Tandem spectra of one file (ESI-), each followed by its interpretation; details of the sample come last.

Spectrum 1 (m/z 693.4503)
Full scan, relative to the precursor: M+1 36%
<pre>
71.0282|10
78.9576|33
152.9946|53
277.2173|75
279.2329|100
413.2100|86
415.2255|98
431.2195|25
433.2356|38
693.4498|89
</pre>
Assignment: Level 3: PA 18:2_18:3 | C39H67O8P | [M-H]-. Retention time: 10.6 min. Energy setting: 21.5.
Peaks: 277.2173 = C18H29O2-; 279.2329 = C18H31O2-; 413.2100 = C21H34O6P-; 415.2255 = C21H36O6P-; 431.2195 = C21H36O7P-; 433.2356 = C21H38O7P-; 693.4498 = C39H66O8P- precursor

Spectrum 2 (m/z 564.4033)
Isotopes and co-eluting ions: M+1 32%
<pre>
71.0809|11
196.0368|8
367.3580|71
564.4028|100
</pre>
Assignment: LPE 24:0, C29H60NO7P, [M-H]-; lysophosphatidylethanolamine by its class-specific fragments. Retention time: 10.5 min. Energy setting: 21.5.
Peaks: 367.3580 = C24H47O2-; 564.4028 = C29H59NO7P- precursor

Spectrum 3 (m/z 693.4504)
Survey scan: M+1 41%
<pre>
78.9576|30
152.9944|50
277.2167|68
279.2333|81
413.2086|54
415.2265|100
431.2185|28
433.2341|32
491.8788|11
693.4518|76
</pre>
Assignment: Fragments are those of a phosphatidic acid. Mass fits PA 18:2_18:3, C39H67O8P, as [M-H]-. Retention time: 10.4 min. Energy setting: 21.5.
Peaks: 277.2167 = C18H29O2-; 279.2333 = C18H31O2-; 413.2086 = C21H34O6P-; 693.4518 = C39H66O8P- precursor

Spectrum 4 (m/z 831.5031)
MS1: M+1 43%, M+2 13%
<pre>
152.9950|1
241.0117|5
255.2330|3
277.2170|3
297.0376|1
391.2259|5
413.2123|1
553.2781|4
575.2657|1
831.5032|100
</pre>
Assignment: Head-group and chain ions give phosphatidylinositol: PI 16:0_18:3, C43H77O13P, [M-H]-. Retention time: 10.5 min. Energy setting: 21.5.
Peaks: 152.9950 = C3H6O5P-; 241.0117 = C6H10O8P-; 255.2330 = C16H31O2-; 277.2170 = C18H29O2-; 297.0376 = C9H14O9P-; 391.2259 = C19H36O6P-; 413.2123 = C28H29O3-; 553.2781 = C25H46O11P-; 831.5032 = C43H76O13P- precursor

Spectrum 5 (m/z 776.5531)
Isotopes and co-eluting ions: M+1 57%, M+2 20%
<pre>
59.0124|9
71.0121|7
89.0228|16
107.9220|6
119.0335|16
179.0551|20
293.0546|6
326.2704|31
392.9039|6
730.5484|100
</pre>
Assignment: The ion is C41H78NO12-. Retention time: 10.4 min. Energy setting: 21.5.
Peaks: 179.0551 = C6H11O6-; 326.2704 = C19H36NO3-; 730.5484 = C40H76NO10- loss of CH2O2

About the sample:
Species: Solanum lycopersicum
Instrument: Thermo Q Exactive Plus Orbitrap
Extract: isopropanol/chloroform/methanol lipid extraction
Strain: Moneymaker
Material: roots
Treatment: hypoxia (48 h waterlogging)
Method: C30 reversed phase, negative mode
Run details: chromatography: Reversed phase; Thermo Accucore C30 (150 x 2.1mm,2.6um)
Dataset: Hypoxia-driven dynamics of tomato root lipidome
